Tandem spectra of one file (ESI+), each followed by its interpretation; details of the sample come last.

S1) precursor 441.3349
55.055 <13> [C4H7+]
57.070 <30> [C4H9+]
59.061 <40>
67.055 <31> [C5H7+]
69.070 <54> [C5H9+]
81.070 <69> [C6H9+]
83.086 <46> [C6H11+]
93.070 <27> [C7H9+]
95.086 <100> [C7H11+]
97.101 <40> [C7H13+]
101.071 <21>
105.070 <19> [C8H9+]
107.086 <47> [C8H11+]
109.101 <92> [C8H13+]
111.117 <10> [C8H15+]
119.086 <36> [C9H11+]
121.101 <58> [C9H13+]
123.117 <65> [C9H15+]
125.096 <11>
131.086 <19> [C10H11+]
133.101 <40> [C10H13+]
135.117 <53> [C10H15+]
137.133 <37> [C10H17+]
145.101 <23> [C11H13+]
147.117 <21> [C11H15+]
149.133 <41> [C11H17+]
159.117 <21> [C12H15+]
161.132 <33> [C12H17+]
163.149 <31> [C12H19+]
173.133 <21> [C13H17+]
175.148 <30> [C13H19+]
187.147 <12> [C14H19+]
189.164 <25> [C14H21+]
227.143 <11>
387.325 <21>
423.333 <62>
Call: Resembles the [M+H-H2O]+ spectrum of enoxolone (CC1(C(=O)O)CCC2(C)CCC3(C)C(=CC(=O)C4C5(C)CCC(O)C(C)(C)C5CCC43C)C2C1, m/z 453.3363); the precursor differs by -C. That gives C29H45O3+. The link is tentative. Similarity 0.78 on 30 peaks. RT = 5.2 min

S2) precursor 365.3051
55.055 <12> [C4H7+]
57.070 <20> [C4H9+]
67.055 <13> [C5H7+]
69.070 <29> [C5H9+]
71.086 <13> [C5H11+]
81.070 <38> [C6H9+]
83.086 <22> [C6H11+]
93.070 <17> [C7H9+]
95.086 <49> [C7H11+]
97.101 <17> [C7H13+]
107.086 <19> [C8H11+]
109.101 <38> [C8H13+]
111.117 <5> [C8H15+]
119.086 <14> [C9H11+]
121.101 <23> [C9H13+]
123.081 <12> [C8H11O+]
123.117 <15> [C9H15+]
133.102 <10> [C10H13+]
135.117 <29> [C10H15+]
137.096 <6> [C9H13O+]
137.133 <5> [C10H17+]
147.117 <6> [C11H15+]
149.133 <18> [C11H17+]
151.112 <10> [C10H15O+]
151.148 <6> [C11H19+]
161.133 <6> [C12H17+]
175.149 <5> [C13H19+]
177.164 <5> [C13H21+]
279.139 <14>
295.132 <6>
319.299 <31> [C22H39O+ loss of CH2O2]
329.285 <6> [C23H37O+ loss of 2 H2O]
347.257 <11>
347.295 <100> [C23H39O2+ loss of H2O]
348.297 <10>
365.305 <18> [precursor]
Call: Ion formula C23H41O3+; adduct and structure open. Confidence 1.00. RT = 5.3 min

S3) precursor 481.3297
59.061 <22>
67.054 <6> [C5H7+]
69.070 <21> [C5H9+]
71.086 <6>
81.070 <26> [C6H9+]
83.086 <17> [C6H11+]
93.070 <6> [C7H9+]
95.086 <36> [C7H11+]
97.065 <5> [C6H9O+]
97.101 <11>
105.070 <5> [C8H9+]
107.086 <16> [C8H11+]
109.101 <34> [C8H13+]
111.117 <6>
119.086 <17> [C9H11+]
121.101 <24> [C9H13+]
123.117 <23> [C9H15+]
133.101 <14> [C10H13+]
135.080 <5> [C9H11O+]
135.117 <18> [C10H15+]
137.133 <13>
145.101 <13> [C11H13+]
147.117 <13> [C11H15+]
149.133 <18> [C11H17+]
159.117 <5> [C12H15+]
161.133 <7> [C12H17+]
163.148 <15> [C12H19+]
173.132 <5> [C13H17+]
175.148 <15> [C13H19+]
177.164 <5>
191.180 <14>
201.128 <5> [C14H17O+]
215.181 <5>
447.346 <5>
463.321 <6> [C31H43O3+ loss of H2O]
481.326 <100>
Call: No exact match. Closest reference: enoxolone, CC1(C(=O)O)CCC2(C)CCC3(C)C(=CC(=O)C4C5(C)CCC(O)C(C)(C)C5CCC43C)C2C1 ([M+H-H2O]+ 453.3363), shifted by +27.9949 (+CO). That gives C31H45O4+. Treat the relationship as a lead only. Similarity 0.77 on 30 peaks. RT = 5.3 min

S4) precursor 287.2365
57.070 <1>
67.055 <1>
69.070 <4> [C5H9+]
75.913 <1>
81.070 <8> [C6H9+]
83.086 <1>
95.086 <11> [C7H11+]
97.101 <1>
107.085 <5> [C8H11+]
109.101 <10> [C8H13+]
119.086 <2> [C9H11+]
121.101 <2> [C9H13+]
123.081 <8> [C8H11O+]
123.117 <2> [C9H15+]
133.101 <2> [C10H13+]
135.080 <35> [C9H11O+]
135.116 <2> [C10H15+]
137.096 <2> [C9H13O+]
137.133 <1>
145.101 <1>
147.117 <2> [C11H15+]
149.133 <2> [C11H17+]
159.116 <2> [C12H15+]
161.132 <2> [C12H17+]
166.994 <1>
173.132 <1>
175.148 <1>
177.128 <1>
213.164 <2> [C16H21+ loss of C4H10O]
231.174 <2> [C16H23O+ loss of C4H8]
264.775 <1>
269.226 <8> [C20H29+ loss of H2O]
287.237 <100> [precursor]
Call: Ion formula C20H31O+; adduct and structure open. Confidence 1.00. RT = 5.3 min

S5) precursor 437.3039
55.055 <5> [C4H7+]
57.070 <9> [C4H9+]
67.055 <7> [C5H7+]
69.070 <13> [C5H9+]
71.086 <6> [C5H11+]
81.070 <20> [C6H9+]
83.086 <11> [C6H11+]
93.070 <6> [C7H9+]
95.086 <22> [C7H11+]
97.101 <9> [C7H13+]
105.070 <5> [C8H9+]
107.085 <11> [C8H11+]
109.101 <20> [C8H13+]
111.117 <6> [C8H15+]
119.086 <8> [C9H11+]
121.101 <16> [C9H13+]
123.117 <13> [C9H15+]
131.086 <5> [C10H11+]
133.102 <7> [C10H13+]
135.117 <12> [C10H15+]
137.133 <5> [C10H17+]
145.101 <7> [C11H13+]
147.117 <6> [C11H15+]
149.133 <8> [C11H17+]
159.117 <6> [C12H15+]
161.133 <6> [C12H17+]
173.133 <6> [C13H17+]
175.149 <8> [C13H19+]
185.097 <6> [C13H13O+]
187.148 <6> [C14H19+]
201.092 <9> [C13H13O2+]
391.299 <5> [C28H39O+ loss of CH2O2]
401.342 <7>
419.297 <16> [C29H39O2+ loss of H2O]
419.352 <5>
437.305 <100> [precursor]
Call: Tentative composition C29H41O3+. Confidence 0.80. RT = 5.3 min

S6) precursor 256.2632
55.055 <6> [C4H7+]
57.070 <19> [C4H9+]
67.055 <3> [C5H7+]
69.070 <15> [C5H9+]
71.086 <13> [C5H11+]
79.054 <2> [C6H7+]
81.070 <10> [C6H9+]
83.086 <15> [C6H11+]
85.101 <9> [C6H13+]
88.076 <11> [C4H10NO+]
89.060 <7>
93.070 <6> [C7H9+]
95.086 <9> [C7H11+]
97.065 <3> [C6H9O+]
97.101 <11> [C7H13+]
102.091 <6> [C5H12NO+]
107.086 <6> [C8H11+]
109.101 <6> [C8H13+]
111.080 <5> [C7H11O+]
111.117 <3> [C8H15+]
121.101 <9> [C9H13+]
123.117 <6> [C9H15+]
125.096 <2> [C8H13O+]
130.123 <2> [C7H16NO+]
133.086 <2>
135.117 <9> [C10H15+]
136.120 <1>
139.112 <2> [C9H15O+]
149.133 <7>
150.135 <1>
153.127 <3>
163.148 <7>
219.212 <5>
220.215 <5>
239.148 <2>
256.263 <100> [precursor]
Call: Ion formula C16H34NO+; adduct and structure open. Confidence 1.00. RT = 5.3 min

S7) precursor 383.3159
55.055 <19> [C4H7+]
57.070 <32> [C4H9+]
59.050 <17>
67.055 <40> [C5H7+]
69.070 <51> [C5H9+]
71.086 <34> [C5H11+]
81.070 <83> [C6H9+]
83.086 <51> [C6H11+]
85.101 <15>
93.070 <39> [C7H9+]
95.086 <97> [C7H11+]
97.101 <43> [C7H13+]
103.075 <18>
105.070 <18> [C8H9+]
107.086 <45> [C8H11+]
109.101 <85> [C8H13+]
111.117 <21> [C8H15+]
119.086 <26> [C9H11+]
121.065 <19>
121.101 <54> [C9H13+]
123.117 <36> [C9H15+]
133.101 <24> [C10H13+]
135.117 <54> [C10H15+]
137.133 <19> [C10H17+]
147.117 <17> [C11H15+]
149.132 <26> [C11H17+]
161.133 <17> [C12H17+]
163.148 <19> [C12H19+]
165.091 <16> [C10H13O2+]
175.148 <19> [C13H19+]
187.058 <23>
241.143 <14>
319.298 <32>
347.295 <100> [C23H39O2+ loss of 2 H2O]
348.299 <19>
365.304 <49> [C23H41O3+ loss of H2O]
Call: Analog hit: Acaranoic acid | CCCCCCCCCCC1CC(C(=O)O)C(C)C(=O)O1 | [M+H]+ | delta +84.0939 | +C6H12. Likely C23H42O4, observed as [M+H]+. Probably C6H12 more (longer chain); the site is not known. The formula is firmer than the structure. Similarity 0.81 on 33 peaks. RT = 5.3 min

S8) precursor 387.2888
57.070 <10> [C4H9+]
62.982 <7>
67.055 <3> [C5H7+]
69.070 <14> [C5H9+]
71.086 <4> [C5H11+]
81.070 <16> [C6H9+]
83.086 <14> [C6H11+]
85.101 <3> [C6H13+]
87.044 <3>
89.060 <4>
93.070 <7> [C7H9+]
95.086 <22> [C7H11+]
97.101 <19> [C7H13+]
107.086 <9> [C8H11+]
109.101 <15> [C8H13+]
111.117 <8> [C8H15+]
119.086 <3> [C9H11+]
121.101 <9> [C9H13+]
123.117 <11> [C9H15+]
133.101 <4> [C10H13+]
135.117 <10> [C10H15+]
145.101 <3>
147.117 <3> [C11H15+]
149.133 <3> [C11H17+]
159.117 <8>
163.148 <7> [C12H19+]
171.117 <3>
173.132 <4>
177.162 <3>
189.127 <3> [C13H17O+]
333.279 <3>
341.285 <7>
369.278 <30> [C25H37O2+ loss of H2O]
369.317 <3>
370.284 <3>
387.287 <100> [precursor]
Call: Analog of FA 18:1; mass difference +104.0262, +C7H4O. Likely C25H38O3, observed as [M+H]+. The formula is firmer than the structure. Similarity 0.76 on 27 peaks. RT = 5.3 min

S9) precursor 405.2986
55.055 <1> [C4H7+]
57.070 <5> [C4H9+]
67.054 <3> [C5H7+]
69.070 <4> [C5H9+]
71.086 <3> [C5H11+]
81.070 <7> [C6H9+]
83.086 <4> [C6H11+]
93.070 <2> [C7H9+]
95.086 <8> [C7H11+]
97.101 <2> [C7H13+]
105.070 <1> [C8H9+]
107.086 <3> [C8H11+]
109.101 <11> [C8H13+]
111.117 <2> [C8H15+]
119.085 <2> [C9H11+]
121.102 <3> [C9H13+]
123.117 <4> [C9H15+]
127.112 <7> [C8H15O+]
133.101 <3> [C10H13+]
135.117 <4> [C10H15+]
137.132 <1> [C10H17+]
145.101 <1> [C11H13+]
149.024 <4>
149.133 <2> [C11H17+]
159.117 <1> [C12H15+]
163.148 <1> [C12H19+]
171.119 <1>
197.133 <1> [C15H17+]
223.148 <1>
249.165 <1>
267.174 <3>
341.285 <1>
369.279 <3>
371.295 <1>
387.293 <3>
405.298 <100> [precursor]
Call: Ion formula C23H42NaO4+; adduct and structure open. This ion alone may not settle the call. Confidence 0.97. RT = 5.3 min

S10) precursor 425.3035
55.055 <7> [C4H7+]
57.070 <12> [C4H9+]
59.061 <13>
67.055 <6> [C5H7+]
69.070 <25> [C5H9+]
71.086 <7>
81.070 <31> [C6H9+]
83.086 <23> [C6H11+]
85.101 <7>
93.070 <7> [C7H9+]
95.086 <52> [C7H11+]
97.101 <19> [C7H13+]
105.070 <6> [C8H9+]
107.086 <18> [C8H11+]
109.101 <35> [C8H13+]
111.117 <6>
119.086 <16> [C9H11+]
121.101 <21> [C9H13+]
123.117 <23> [C9H15+]
133.101 <16> [C10H13+]
135.117 <17> [C10H15+]
137.132 <7> [C10H17+]
145.101 <7> [C11H13+]
147.117 <14> [C11H15+]
149.133 <14> [C11H17+]
159.117 <7> [C12H15+]
161.133 <14> [C12H17+]
163.148 <11> [C12H19+]
173.133 <6> [C13H17+]
175.149 <8> [C13H19+]
191.180 <5>
197.133 <7>
241.087 <12>
389.342 <13>
407.293 <24> [C28H39O2+ loss of H2O]
425.302 <100> [precursor]
Call: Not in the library, but it fragments like Ergosterol peroxide (CC(C)C(C)C=CC(C)C1CCC2C1(C)CCC1C23C=CC2(CC(O)CCC12C)OO3) offset by -4.0313 = -H4. Likely C28H40O3, observed as [M+H]+. The formula is firmer than the structure. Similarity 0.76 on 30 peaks. RT = 5.3 min

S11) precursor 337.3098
55.055 <24>
57.070 <39> [C4H9+]
67.055 <23> [C5H7+]
69.070 <75> [C5H9+]
71.086 <31> [C5H11+]
81.070 <72> [C6H9+]
83.086 <76> [C6H11+]
85.101 <20> [C6H13+]
93.070 <24> [C7H9+]
95.086 <100> [C7H11+]
97.101 <61> [C7H13+]
105.070 <21> [C8H9+]
107.086 <33> [C8H11+]
109.101 <64> [C8H13+]
111.080 <17> [C7H11O+]
111.117 <40> [C8H15+]
115.076 <9>
119.086 <25> [C9H11+]
121.101 <32> [C9H13+]
123.080 <10> [C8H11O+]
123.117 <37> [C9H15+]
125.096 <10> [C8H13O+]
133.101 <31> [C10H13+]
135.117 <31> [C10H15+]
137.133 <23> [C10H17+]
147.117 <37> [C11H15+]
149.133 <28> [C11H17+]
161.133 <38> [C12H17+]
163.148 <10> [C12H19+]
165.128 <21> [C11H17O+]
175.148 <21> [C13H19+]
189.165 <9>
224.129 <22>
301.289 <48> [C22H37+ loss of 2 H2O]
305.246 <25>
319.300 <33> [C22H39O+ loss of H2O]
Call: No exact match. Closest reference: FA 18:2 ([M+H]+ 281.2475), shifted by +56.0626 (+C4H8). So [M+H]+ of C22H40O2. Probably C4H8 more (longer chain); the site is not known. RT = 5.3 min

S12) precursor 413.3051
55.055 <12> [C4H7+]
57.070 <10> [C4H9+]
59.061 <13>
67.055 <14> [C5H7+]
69.070 <20> [C5H9+]
71.086 <10> [C5H11+]
81.070 <39> [C6H9+]
83.086 <20> [C6H11+]
93.070 <11> [C7H9+]
95.086 <58> [C7H11+]
97.101 <23> [C7H13+]
107.086 <21> [C8H11+]
109.101 <34> [C8H13+]
111.117 <10> [C8H15+]
119.085 <14> [C9H11+]
121.101 <25> [C9H13+]
123.117 <27> [C9H15+]
131.085 <9> [C10H11+]
133.101 <18> [C10H13+]
135.117 <26> [C10H15+]
137.133 <11> [C10H17+]
145.101 <9> [C11H13+]
147.117 <12> [C11H15+]
149.132 <15> [C11H17+]
161.132 <15> [C12H17+]
163.148 <12> [C12H19+]
177.163 <10> [C13H21+]
191.179 <11> [C14H23+]
197.133 <6> [C15H17+]
361.311 <14>
367.299 <11> [C26H39O+ loss of CH2O2]
377.290 <7>
377.342 <23>
379.322 <25>
395.295 <61> [C27H39O2+ loss of H2O]
413.305 <100> [precursor]
Call: Ion formula C27H41O3+; adduct and structure open. Confidence 1.00. RT = 5.3 min

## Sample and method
Source given for the study: environmental samples
Acquired on: Q Exactive
Preparation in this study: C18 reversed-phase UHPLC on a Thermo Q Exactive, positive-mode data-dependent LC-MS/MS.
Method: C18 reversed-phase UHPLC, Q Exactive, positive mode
Data set: EMP 500 Metabolomics
Keywords: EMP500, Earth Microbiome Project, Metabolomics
